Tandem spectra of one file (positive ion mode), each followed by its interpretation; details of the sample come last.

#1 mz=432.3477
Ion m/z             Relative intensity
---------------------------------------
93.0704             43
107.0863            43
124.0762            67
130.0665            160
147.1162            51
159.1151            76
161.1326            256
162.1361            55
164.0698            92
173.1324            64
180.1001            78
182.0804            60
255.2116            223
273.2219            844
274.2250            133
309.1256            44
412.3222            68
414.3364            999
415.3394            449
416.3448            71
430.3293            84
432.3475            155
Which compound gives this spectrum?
Ion C27H46NO3+, likely [M+H]+ of C27H45NO3; structure open. Class: Steroids and steroid derivatives. RT = 4.4 min.
Peaks: 93.0704 = C7H9+ | 107.0863 = C8H11+ | 124.0762 = C7H10NO+ | 147.1162 = C11H15+ | 161.1326 = C12H17+ | 164.0698 = C9H10NO2+ | 173.1324 = C13H17+ | 182.0804 = C9H12NO3+ | 255.2116 = C19H27+ | 273.2219 = C19H29O+ | 414.3364 = C27H44NO2+ loss of H2O | 432.3475 = C27H46NO3+ (precursor)
Candidates for C27H45NO3 [M+H]+, with the chance of each: CC1CNC2(OC3CC4C5CCC6CC(O)CCC6(C)C5CCC4(C)C3C2C)C(O)C1: 0.09 | CC1CNC2C(C)C3C(CC4C5CCC6CC(O)CCC6(C)C5CCC43C)OC2(O)C1: 0.04 | CC1CNC2(CC1O)OC1CC3C4CCC5CC(O)CCC5(C)C4CCC3(C)C1C2C: 0.04 | none of these: 0.83

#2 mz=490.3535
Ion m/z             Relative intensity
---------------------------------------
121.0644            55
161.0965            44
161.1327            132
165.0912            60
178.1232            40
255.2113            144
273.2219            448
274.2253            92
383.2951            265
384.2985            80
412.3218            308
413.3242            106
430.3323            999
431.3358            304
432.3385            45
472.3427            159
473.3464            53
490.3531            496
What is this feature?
Ion C29H48NO5+, likely [M+H]+ of C29H47NO5; structure open. RT = 4.7 min.
Peaks: 121.0644 = C8H9O+ | 161.0965 = C11H13O+ | 161.1327 = C12H17+ | 165.0912 = C10H13O2+ | 178.1232 = C11H16NO+ | 255.2113 = C19H27+ | 273.2219 = C19H29O+ | 383.2951 = C26H39O2+ | 412.3218 = C27H42NO2+ loss of C2H6O3 | 430.3323 = C27H44NO3+ loss of C2H4O2 | 472.3427 = C29H46NO4+ loss of H2O | 490.3531 = C29H48NO5+ (precursor)
Candidates for C29H47NO5 [M+H]+, with the chance of each: CC(=O)OC1CC(CO)CNC12OC1CC3C4CCC5CC(O)CCC5(C)C4CCC3(C)C1C2C (in silico): 0.15 | CC(=O)OC1CCC2(C)C(CCC3C2CCC2(C)C3CC3OC4(NCC(CO)CC4O)C(C)C32)C1 (in silico): 0.03 | none of these: 0.82

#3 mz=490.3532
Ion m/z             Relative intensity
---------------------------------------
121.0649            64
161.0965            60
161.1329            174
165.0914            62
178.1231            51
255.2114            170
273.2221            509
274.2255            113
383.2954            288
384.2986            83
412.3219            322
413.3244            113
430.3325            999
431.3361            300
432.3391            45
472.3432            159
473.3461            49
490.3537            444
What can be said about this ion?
Ion C29H48NO5+, likely [M+H]+ of C29H47NO5; structure open. RT = 4.7 min.
Peaks: 121.0649 = C8H9O+ | 161.0965 = C11H13O+ | 161.1329 = C12H17+ | 165.0914 = C10H13O2+ | 178.1231 = C11H16NO+ | 255.2114 = C19H27+ | 273.2221 = C19H29O+ | 383.2954 = C26H39O2+ | 412.3219 = C27H42NO2+ loss of C2H6O3 | 430.3325 = C27H44NO3+ loss of C2H4O2 | 472.3432 = C29H46NO4+ loss of H2O | 490.3537 = C29H48NO5+ (precursor)
Candidates for C29H47NO5 [M+H]+, with the chance of each: CC(=O)OC1CC(CO)CNC12OC1CC3C4CCC5CC(O)CCC5(C)C4CCC3(C)C1C2C (in silico): 0.15 | CC(=O)OC1CCC2(C)C(CCC3C2CCC2(C)C3CC3OC4(NCC(CO)CC4O)C(C)C32)C1 (in silico): 0.03 | none of these: 0.82

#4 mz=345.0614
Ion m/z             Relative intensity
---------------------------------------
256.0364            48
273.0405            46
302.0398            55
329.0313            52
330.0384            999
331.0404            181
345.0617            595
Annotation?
Ion C17H13O8+, likely [M+H]+ of C17H12O8; structure open. Class: Flavonoids. RT = 4.8 min.
Peaks: 273.0405 = C14H9O6+ loss of C3H4O2 | 330.0384 = C16H10O8+• | 345.0617 = C17H13O8+ (precursor)

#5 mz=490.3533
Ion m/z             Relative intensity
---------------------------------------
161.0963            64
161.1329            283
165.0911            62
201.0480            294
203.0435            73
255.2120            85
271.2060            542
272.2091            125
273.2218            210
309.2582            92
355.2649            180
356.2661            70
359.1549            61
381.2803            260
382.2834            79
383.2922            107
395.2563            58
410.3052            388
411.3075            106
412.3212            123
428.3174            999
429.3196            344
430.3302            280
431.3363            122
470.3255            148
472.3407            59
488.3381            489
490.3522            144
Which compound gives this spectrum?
Ion formula C29H48NO5+; adduct and structure open. Class: Steroids and steroid derivatives. RT = 4.9 min.
Peaks: 161.0963 = C11H13O+ | 161.1329 = C12H17+ | 165.0911 = C10H13O2+ | 255.2120 = C19H27+ | 271.2060 = C19H27O+ | 273.2218 = C19H29O+ | 309.2582 = C23H33+ | 355.2649 = C24H35O2+ | 381.2803 = C26H37O2+ | 410.3052 = C27H40NO2+ loss of C2H8O3 | 412.3212 = C27H42NO2+ loss of C2H6O3 | 428.3174 = C27H42NO3+ loss of C2H6O2 | 430.3302 = C27H44NO3+ loss of C2H4O2 | 472.3407 = C29H46NO4+ loss of H2O | 490.3522 = C29H48NO5+ (precursor)

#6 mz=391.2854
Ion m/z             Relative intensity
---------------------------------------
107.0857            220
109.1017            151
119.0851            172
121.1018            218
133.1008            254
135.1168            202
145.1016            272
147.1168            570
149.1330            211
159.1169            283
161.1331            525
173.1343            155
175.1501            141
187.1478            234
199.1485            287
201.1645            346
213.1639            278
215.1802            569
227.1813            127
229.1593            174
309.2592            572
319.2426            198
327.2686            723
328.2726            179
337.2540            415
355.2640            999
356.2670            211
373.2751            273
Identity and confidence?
C24H38O4, seen as [M+H]+. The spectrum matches 12-Ketolithocholic acid, CC(CCC(=O)O)C1CCC2C3CCC4CC(O)CCC4(C)C3CC(=O)C12C (MSI level 2). No standard was run, so an isomer is possible. Compound class: Lipids and lipid-like molecules / Steroids and steroid derivatives. RT = 5.5 min.
Peaks: 107.0857 = C8H11+ | 109.1017 = C8H13+ | 119.0851 = C9H11+ | 121.1018 = C9H13+ | 133.1008 = C10H13+ | 135.1168 = C10H15+ | 145.1016 = C11H13+ | 147.1168 = C11H15+ | 149.1330 = C11H17+ | 159.1169 = C12H15+ | 161.1331 = C12H17+ | 187.1478 = C14H19+ | 199.1485 = C15H19+ | 201.1645 = C15H21+ | 213.1639 = C16H21+ | 215.1802 = C16H23+ | 229.1593 = C16H21O+ | 309.2592 = C23H33+ loss of CH6O4 | 319.2426 = C24H31+ loss of H8O4 | 327.2686 = C23H35O+ loss of CH2O2 + H2O | 337.2540 = C24H33O+ loss of 3 H2O | 355.2640 = C24H35O2+ loss of 2 H2O | 373.2751 = C24H37O3+ loss of H2O

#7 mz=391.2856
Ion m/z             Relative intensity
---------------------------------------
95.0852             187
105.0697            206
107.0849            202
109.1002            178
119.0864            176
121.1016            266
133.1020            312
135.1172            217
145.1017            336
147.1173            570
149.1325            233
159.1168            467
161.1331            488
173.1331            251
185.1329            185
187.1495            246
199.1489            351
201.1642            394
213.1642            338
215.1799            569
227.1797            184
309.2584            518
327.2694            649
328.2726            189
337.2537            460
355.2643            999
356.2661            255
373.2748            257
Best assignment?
Putatively 12-Ketolithocholic acid (C24H38O4, [M+H]+): CC(CCC(=O)O)C1CCC2C3CCC4CC(O)CCC4(C)C3CC(=O)C12C. RT = 5.5 min.
Peaks: 95.0852 = C7H11+ | 105.0697 = C8H9+ | 107.0849 = C8H11+ | 119.0864 = C9H11+ | 121.1016 = C9H13+ | 133.1020 = C10H13+ | 135.1172 = C10H15+ | 145.1017 = C11H13+ | 147.1173 = C11H15+ | 149.1325 = C11H17+ | 159.1168 = C12H15+ | 161.1331 = C12H17+ | 173.1331 = C13H17+ | 185.1329 = C14H17+ | 199.1489 = C15H19+ | 201.1642 = C15H21+ | 213.1642 = C16H21+ | 215.1799 = C16H23+ | 227.1797 = C17H23+ | 309.2584 = C23H33+ loss of CH6O4 | 327.2694 = C23H35O+ loss of CH2O2 + H2O | 337.2537 = C24H33O+ loss of 3 H2O | 355.2643 = C24H35O2+ loss of 2 H2O | 373.2748 = C24H37O3+ loss of H2O

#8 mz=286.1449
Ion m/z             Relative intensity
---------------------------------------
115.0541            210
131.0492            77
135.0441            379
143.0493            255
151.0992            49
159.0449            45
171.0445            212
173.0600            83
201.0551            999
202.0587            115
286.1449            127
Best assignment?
Level 2: Piperine | C17H19NO3 | [M+H]+ | O=C(C=CC=Cc1ccc2c(c1)OCO2)N1CCCCC1. RT = 5.5 min.
Peaks: 115.0541 = C9H7+ | 131.0492 = C9H7O+ | 135.0441 = C8H7O2+ | 143.0493 = C10H7O+ | 159.0449 = C10H7O2+ | 171.0445 = C11H7O2+ | 173.0600 = C11H9O2+ | 201.0551 = C12H9O3+ loss of C5H11N | 286.1449 = C17H20NO3+ (precursor)

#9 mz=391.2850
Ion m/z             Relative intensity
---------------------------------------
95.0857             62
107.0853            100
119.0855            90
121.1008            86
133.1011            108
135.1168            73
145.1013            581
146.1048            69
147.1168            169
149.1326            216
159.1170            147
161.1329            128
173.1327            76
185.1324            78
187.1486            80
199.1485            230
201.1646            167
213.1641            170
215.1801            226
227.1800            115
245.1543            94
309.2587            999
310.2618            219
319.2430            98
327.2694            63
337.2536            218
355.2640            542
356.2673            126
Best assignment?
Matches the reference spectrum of 12-Ketolithocholic acid. Formula C24H38O4, ion [M+H]+, structure O=C(O)CCC(C)C1CCC2C3CCC4CC(O)CCC4(C)C3CC(=O)C12C. Class: Steroids and steroid derivatives. RT = 5.7 min.
Peaks: 95.0857 = C7H11+ | 107.0853 = C8H11+ | 119.0855 = C9H11+ | 121.1008 = C9H13+ | 133.1011 = C10H13+ | 135.1168 = C10H15+ | 145.1013 = C11H13+ | 147.1168 = C11H15+ | 149.1326 = C11H17+ | 159.1170 = C12H15+ | 161.1329 = C12H17+ | 173.1327 = C13H17+ | 185.1324 = C14H17+ | 187.1486 = C14H19+ | 199.1485 = C15H19+ | 201.1646 = C15H21+ | 213.1641 = C16H21+ | 215.1801 = C16H23+ | 227.1800 = C17H23+ | 245.1543 = C16H21O2+ | 309.2587 = C23H33+ loss of CH6O4 | 319.2430 = C24H31+ loss of H8O4 | 327.2694 = C23H35O+ loss of CH2O2 + H2O | 337.2536 = C24H33O+ loss of 3 H2O | 355.2640 = C24H35O2+ loss of 2 H2O

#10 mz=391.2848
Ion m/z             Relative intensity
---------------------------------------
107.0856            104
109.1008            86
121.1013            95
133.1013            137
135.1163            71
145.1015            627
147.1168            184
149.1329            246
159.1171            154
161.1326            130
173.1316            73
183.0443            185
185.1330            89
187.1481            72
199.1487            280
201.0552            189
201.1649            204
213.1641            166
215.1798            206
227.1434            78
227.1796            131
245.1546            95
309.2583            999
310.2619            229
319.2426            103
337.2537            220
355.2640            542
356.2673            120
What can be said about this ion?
[M+H]+ of 12-Ketolithocholic acid (C24H38O4); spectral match. C12(C)CCC(O)CC1CCC1C2CC(=O)C2(C)C(C(C)CCC(=O)O)CCC12. RT = 5.7 min.
Peaks: 107.0856 = C8H11+ | 109.1008 = C8H13+ | 121.1013 = C9H13+ | 133.1013 = C10H13+ | 135.1163 = C10H15+ | 145.1015 = C11H13+ | 147.1168 = C11H15+ | 149.1329 = C11H17+ | 159.1171 = C12H15+ | 161.1326 = C12H17+ | 185.1330 = C14H17+ | 187.1481 = C14H19+ | 199.1487 = C15H19+ | 201.1649 = C15H21+ | 213.1641 = C16H21+ | 215.1798 = C16H23+ | 227.1796 = C17H23+ | 245.1546 = C16H21O2+ | 309.2583 = C23H33+ loss of CH6O4 | 319.2426 = C24H31+ loss of H8O4 | 337.2537 = C24H33O+ loss of 3 H2O | 355.2640 = C24H35O2+ loss of 2 H2O

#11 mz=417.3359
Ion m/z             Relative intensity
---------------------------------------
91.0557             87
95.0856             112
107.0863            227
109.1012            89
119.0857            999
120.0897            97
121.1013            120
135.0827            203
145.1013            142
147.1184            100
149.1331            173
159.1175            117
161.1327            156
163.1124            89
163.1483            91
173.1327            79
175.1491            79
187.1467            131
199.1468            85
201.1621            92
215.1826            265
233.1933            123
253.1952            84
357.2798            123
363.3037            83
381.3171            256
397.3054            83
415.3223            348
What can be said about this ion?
Ion formula C27H45O3+; adduct and structure open. RT = 5.8 min.
Peaks: 95.0856 = C7H11+ | 107.0863 = C8H11+ | 109.1012 = C8H13+ | 119.0857 = C9H11+ | 121.1013 = C9H13+ | 145.1013 = C11H13+ | 149.1331 = C11H17+ | 159.1175 = C12H15+ | 161.1327 = C12H17+ | 163.1124 = C11H15O+ | 163.1483 = C12H19+ | 173.1327 = C13H17+ | 175.1491 = C13H19+ | 357.2798 = C24H37O2+ loss of C3H8O | 363.3037 = C27H39+ loss of 3 H2O | 381.3171 = C27H41O+ loss of 2 H2O
Candidates for C27H44O3 [M+H]+, with the chance of each: Calcitriol, C=C1C(=CC=C2CCCC3(C)C2CCC3C(C)CCCC(C)(C)O)CC(O)CC1O: 0.27 | Secalciferol, C=C1CCC(O)CC1=CC=C1CCCC2(C)C1CCC2C(C)CCC(O)C(C)(C)O: 0.21 | 20S,23-dihydroxycholecalciferol, C=C1CCC(O)CC1=CC=C1CCCC2(C)C1CCC2C(C)(O)CC(O)CC(C)C: 0.15 | Tacalcitol, C=C1C(=CC=C2CCCC3(C)C2CCC3C(C)CCC(O)C(C)C)CC(O)CC1O: 0.10 | none of these: 0.27

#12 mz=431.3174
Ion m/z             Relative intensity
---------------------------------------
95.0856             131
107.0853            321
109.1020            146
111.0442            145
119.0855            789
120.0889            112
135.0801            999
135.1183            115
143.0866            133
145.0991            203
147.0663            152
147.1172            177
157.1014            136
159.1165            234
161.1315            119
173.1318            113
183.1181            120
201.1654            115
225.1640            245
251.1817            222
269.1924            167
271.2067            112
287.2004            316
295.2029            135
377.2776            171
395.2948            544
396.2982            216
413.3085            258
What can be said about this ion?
Ion formula C27H43O4+; adduct and structure open. RT = 5.8 min.
Peaks: 95.0856 = C7H11+ | 107.0853 = C8H11+ | 109.1020 = C8H13+ | 111.0442 = C6H7O2+ | 119.0855 = C9H11+ | 135.0801 = C9H11O+ | 147.1172 = C11H15+ | 157.1014 = C12H13+ | 159.1165 = C12H15+ | 173.1318 = C13H17+ | 225.1640 = C17H21+ | 271.2067 = C19H27O+ | 287.2004 = C19H27O2+ | 395.2948 = C27H39O2+ loss of 2 H2O

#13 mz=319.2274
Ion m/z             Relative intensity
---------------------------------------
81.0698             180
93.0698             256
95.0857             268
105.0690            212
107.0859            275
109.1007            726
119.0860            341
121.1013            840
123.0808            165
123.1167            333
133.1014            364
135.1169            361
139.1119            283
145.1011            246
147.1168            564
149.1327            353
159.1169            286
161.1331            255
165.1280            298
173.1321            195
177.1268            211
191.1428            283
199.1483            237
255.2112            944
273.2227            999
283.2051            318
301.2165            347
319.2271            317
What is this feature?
Ion formula C20H31O3+; adduct and structure open. Class: Prenol lipids. RT = 5.9 min.
Peaks: 81.0698 = C6H9+ | 93.0698 = C7H9+ | 95.0857 = C7H11+ | 105.0690 = C8H9+ | 107.0859 = C8H11+ | 109.1007 = C8H13+ | 119.0860 = C9H11+ | 121.1013 = C9H13+ | 123.0808 = C8H11O+ | 123.1167 = C9H15+ | 133.1014 = C10H13+ | 135.1169 = C10H15+ | 139.1119 = C9H15O+ | 145.1011 = C11H13+ | 147.1168 = C11H15+ | 149.1327 = C11H17+ | 159.1169 = C12H15+ | 161.1331 = C12H17+ | 165.1280 = C11H17O+ | 173.1321 = C13H17+ | 177.1268 = C12H17O+ | 191.1428 = C13H19O+ | 199.1483 = C15H19+ | 255.2112 = C19H27+ loss of CH2O2 + H2O | 273.2227 = C19H29O+ loss of CH2O2 | 283.2051 = C20H27O+ loss of 2 H2O | 301.2165 = C20H29O2+ loss of H2O | 319.2271 = C20H31O3+ (precursor)

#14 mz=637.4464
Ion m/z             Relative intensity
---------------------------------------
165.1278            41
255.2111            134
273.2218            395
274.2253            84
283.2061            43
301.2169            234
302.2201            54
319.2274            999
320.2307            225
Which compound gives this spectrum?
Ion formula C40H61O6+; adduct and structure open. RT = 5.9 min.
Peaks: 165.1278 = C11H17O+ | 255.2111 = C19H27+ | 273.2218 = C19H29O+ | 283.2061 = C20H27O+ | 301.2169 = C20H29O2+ | 319.2274 = C20H31O3+

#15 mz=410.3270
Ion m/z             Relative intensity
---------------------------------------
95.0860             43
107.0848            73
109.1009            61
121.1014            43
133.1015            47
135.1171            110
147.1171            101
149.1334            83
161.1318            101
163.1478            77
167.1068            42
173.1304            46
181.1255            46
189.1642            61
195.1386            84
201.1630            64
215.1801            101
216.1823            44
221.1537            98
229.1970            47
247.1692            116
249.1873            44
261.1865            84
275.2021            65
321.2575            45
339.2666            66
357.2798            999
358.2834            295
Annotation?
Level 3: C24H40O4 | [M+NH4]+ | Deoxycholic acid or isomer | CC(CCC(=O)O)C1CCC2C3CCC4CC(O)CCC4(C)C3CC(O)C12C Could also be ChenoDeoxyCholic acid (CC(CCC(=O)O)C1CCC2C3C(O)CC4CC(O)CCC4(C)C3CCC12C). RT = 6.0 min.
Peaks: 95.0860 = C7H11+ | 107.0848 = C8H11+ | 109.1009 = C8H13+ | 121.1014 = C9H13+ | 133.1015 = C10H13+ | 135.1171 = C10H15+ | 147.1171 = C11H15+ | 149.1334 = C11H17+ | 161.1318 = C12H17+ | 163.1478 = C12H19+ | 189.1642 = C14H21+ | 195.1386 = C12H19O2+ | 201.1630 = C15H21+ | 215.1801 = C16H23+ | 221.1537 = C14H21O2+ | 321.2575 = C24H33+ loss of H11NO4 | 357.2798 = C24H37O2+ loss of 2 H2O + NH3

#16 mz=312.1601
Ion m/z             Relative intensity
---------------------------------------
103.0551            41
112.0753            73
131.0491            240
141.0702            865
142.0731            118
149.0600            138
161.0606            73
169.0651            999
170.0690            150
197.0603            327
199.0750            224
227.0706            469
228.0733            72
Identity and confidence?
Ion formula C19H22NO3+; adduct and structure open. Class: Benzodioxoles. RT = 6.1 min.
Peaks: 103.0551 = C8H7+ | 112.0753 = C6H10NO+ | 131.0491 = C9H7O+ | 141.0702 = C11H9+ | 149.0600 = C9H9O2+ | 161.0606 = C10H9O2+ | 169.0651 = C12H9O+ | 197.0603 = C13H9O2+ | 199.0750 = C13H11O2+ | 227.0706 = C14H11O3+ loss of C5H11N

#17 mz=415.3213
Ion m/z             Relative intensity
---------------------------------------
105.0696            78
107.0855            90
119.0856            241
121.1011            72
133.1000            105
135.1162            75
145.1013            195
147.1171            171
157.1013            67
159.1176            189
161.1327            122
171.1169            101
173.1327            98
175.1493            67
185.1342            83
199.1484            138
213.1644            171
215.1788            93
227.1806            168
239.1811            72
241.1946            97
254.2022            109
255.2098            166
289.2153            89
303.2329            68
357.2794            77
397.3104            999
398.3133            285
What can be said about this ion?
trihydroxycholestanoic acid, C27H46O5, [M+H-2H2O]+, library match (level 2). SMILES CC(CCCC(C)C1CCC2C3C(O)CC4CC(O)CCC4(C)C3CC(O)C12C)C(=O)O. RT = 6.1 min.
Peaks: 105.0696 = C8H9+ | 107.0855 = C8H11+ | 119.0856 = C9H11+ | 121.1011 = C9H13+ | 135.1162 = C10H15+ | 145.1013 = C11H13+ | 147.1171 = C11H15+ | 157.1013 = C12H13+ | 159.1176 = C12H15+ | 161.1327 = C12H17+ | 171.1169 = C13H15+ | 173.1327 = C13H17+ | 199.1484 = C15H19+ | 213.1644 = C16H21+ | 215.1788 = C16H23+ | 227.1806 = C17H23+ | 241.1946 = C18H25+ | 254.2022 = C19H26+• | 255.2098 = C19H27+ | 289.2153 = C19H29O2+ | 303.2329 = C20H31O2+ | 397.3104 = C27H41O2+ loss of H2O

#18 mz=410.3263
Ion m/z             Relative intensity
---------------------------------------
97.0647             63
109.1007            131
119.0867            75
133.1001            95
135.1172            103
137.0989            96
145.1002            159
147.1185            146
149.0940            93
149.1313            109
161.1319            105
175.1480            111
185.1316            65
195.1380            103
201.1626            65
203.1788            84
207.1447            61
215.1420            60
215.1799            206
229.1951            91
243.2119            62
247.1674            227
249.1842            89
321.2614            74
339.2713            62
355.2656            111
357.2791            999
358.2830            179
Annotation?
Ion formula C24H44NO4+; adduct and structure open. Class: Steroids and steroid derivatives. RT = 6.2 min.
Peaks: 97.0647 = C6H9O+ | 109.1007 = C8H13+ | 135.1172 = C10H15+ | 161.1319 = C12H17+ | 175.1480 = C13H19+ | 195.1380 = C12H19O2+ | 203.1788 = C15H23+ | 215.1799 = C16H23+ | 249.1842 = C16H25O2+ | 357.2791 = C24H37O2+ loss of 2 H2O + NH3
Candidates for C24H40O4 [M+NH4]+, with the chance of each: Deoxycholic acid, CC(CCC(=O)O)C1CCC2C3CCC4CC(O)CCC4(C)C3CC(O)C12C: 0.23 | Hyodeoxycholic acid, CC(CCC(=O)O)C1CCC2C3CC(O)C4CC(O)CCC4(C)C3CCC12C: 0.06 | ChenoDeoxyCholic acid, CC(CCC(=O)O)C1CCC2C3C(O)CC4CC(O)CCC4(C)C3CCC12C: 0.04 | Avideoxycholic acid, CC(CCC(=O)O)C1C(O)CC2C3CCC4CC(O)CCC4(C)C3CCC21C: 0.04 | none of these: 0.63

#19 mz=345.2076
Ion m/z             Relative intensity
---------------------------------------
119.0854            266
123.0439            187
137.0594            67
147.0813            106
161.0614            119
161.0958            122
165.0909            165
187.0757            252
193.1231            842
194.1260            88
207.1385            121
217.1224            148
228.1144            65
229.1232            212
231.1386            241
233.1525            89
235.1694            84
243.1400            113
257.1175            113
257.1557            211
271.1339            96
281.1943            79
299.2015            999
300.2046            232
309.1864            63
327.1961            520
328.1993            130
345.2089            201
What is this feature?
[M+H]+ of C21H28O4. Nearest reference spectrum 11-Nor-9-carboxy-.DELTA.9-THC, CCCCCc1cc(O)c2c(c1)OC(C)(C)C1CCC(C(=O)O)=CC21; the fit is partial, so an isomer is as likely. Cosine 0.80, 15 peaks. RT = 6.6 min.
Peaks: 119.0854 = C9H11+ | 123.0439 = C7H7O2+ | 147.0813 = C10H11O+ | 161.0958 = C11H13O+ | 165.0909 = C10H13O2+ | 187.0757 = C12H11O2+ | 193.1231 = C12H17O2+ | 217.1224 = C14H17O2+ | 229.1232 = C15H17O2+ | 231.1386 = C15H19O2+ | 257.1175 = C16H17O3+ loss of C5H12O | 299.2015 = C20H27O2+ loss of CH2O2 | 327.1961 = C21H27O3+ loss of H2O | 345.2089 = C21H29O4+ (precursor)

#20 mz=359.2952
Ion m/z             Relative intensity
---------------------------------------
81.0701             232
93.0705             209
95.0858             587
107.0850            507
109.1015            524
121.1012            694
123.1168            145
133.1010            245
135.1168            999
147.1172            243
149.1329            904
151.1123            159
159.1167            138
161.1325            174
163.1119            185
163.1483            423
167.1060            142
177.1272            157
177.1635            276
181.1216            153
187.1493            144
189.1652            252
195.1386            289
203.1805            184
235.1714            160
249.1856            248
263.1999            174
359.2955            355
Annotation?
Neutral formula C24H40O3 ([M+H-H2O]+); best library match Lithocholic acid, SMILES CC(CCC(=O)O)C1CCC2C3CCC4CC(O)CCC4(C)C3CCC12C. Class: Lipids and lipid-like molecules > Steroids and steroid derivatives. RT = 6.8 min.
Peaks: 81.0701 = C6H9+ | 93.0705 = C7H9+ | 95.0858 = C7H11+ | 107.0850 = C8H11+ | 109.1015 = C8H13+ | 121.1012 = C9H13+ | 123.1168 = C9H15+ | 133.1010 = C10H13+ | 135.1168 = C10H15+ | 147.1172 = C11H15+ | 149.1329 = C11H17+ | 151.1123 = C10H15O+ | 159.1167 = C12H15+ | 161.1325 = C12H17+ | 163.1119 = C11H15O+ | 163.1483 = C12H19+ | 167.1060 = C10H15O2+ | 177.1272 = C12H17O+ | 177.1635 = C13H21+ | 181.1216 = C11H17O2+ | 195.1386 = C12H19O2+ | 203.1805 = C15H23+ | 249.1856 = C16H25O2+ | 263.1999 = C17H27O2+ loss of C7H12 | 359.2955 = C24H39O2+ (precursor)

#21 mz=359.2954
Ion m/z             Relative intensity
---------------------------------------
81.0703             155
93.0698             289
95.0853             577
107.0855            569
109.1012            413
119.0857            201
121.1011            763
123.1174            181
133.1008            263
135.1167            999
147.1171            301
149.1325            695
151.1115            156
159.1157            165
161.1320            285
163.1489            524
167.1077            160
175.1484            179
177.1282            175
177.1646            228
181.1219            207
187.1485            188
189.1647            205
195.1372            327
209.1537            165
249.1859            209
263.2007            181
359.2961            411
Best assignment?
[M+H-H2O]+, C24H40O3, CC(CCC(=O)O)C1CCC2C3CCC4CC(O)CCC4(C)C3CCC12C, Lithocholic acid [level 2]. RT = 6.9 min.
Peaks: 95.0853 = C7H11+ | 107.0855 = C8H11+ | 109.1012 = C8H13+ | 119.0857 = C9H11+ | 121.1011 = C9H13+ | 123.1174 = C9H15+ | 133.1008 = C10H13+ | 135.1167 = C10H15+ | 147.1171 = C11H15+ | 149.1325 = C11H17+ | 151.1115 = C10H15O+ | 161.1320 = C12H17+ | 163.1489 = C12H19+ | 167.1077 = C10H15O2+ | 175.1484 = C13H19+ | 177.1282 = C12H17O+ | 177.1646 = C13H21+ | 181.1219 = C11H17O2+ | 187.1485 = C14H19+ | 189.1647 = C14H21+ | 195.1372 = C12H19O2+ | 209.1537 = C13H21O2+ | 249.1859 = C16H25O2+ | 263.2007 = C17H27O2+ loss of C7H12 | 359.2961 = C24H39O2+ (precursor)

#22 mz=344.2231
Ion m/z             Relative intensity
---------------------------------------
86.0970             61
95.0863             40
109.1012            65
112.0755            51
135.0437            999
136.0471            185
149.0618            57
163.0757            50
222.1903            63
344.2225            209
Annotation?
Ion formula C21H30NO3+; adduct and structure open. Class: Benzodioxoles. RT = 6.9 min.
Peaks: 86.0970 = C5H12N+ | 95.0863 = C7H11+ | 109.1012 = C8H13+ | 112.0755 = C6H10NO+ | 135.0437 = C8H7O2+ | 163.0757 = C10H11O2+ | 344.2225 = C21H30NO3+ (precursor)

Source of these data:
Species: Homo sapiens
MS platform: maXis
Preparation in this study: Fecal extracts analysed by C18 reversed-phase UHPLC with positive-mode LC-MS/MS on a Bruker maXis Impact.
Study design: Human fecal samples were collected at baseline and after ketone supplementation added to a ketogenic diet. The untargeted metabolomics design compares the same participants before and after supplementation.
Treatment: ketone supplementation with ketogenic diet
Time: post supplementation
Material: feces
Method: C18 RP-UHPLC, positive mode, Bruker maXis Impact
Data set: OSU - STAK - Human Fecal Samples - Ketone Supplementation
Tags: fecal, ketone, human
Accession: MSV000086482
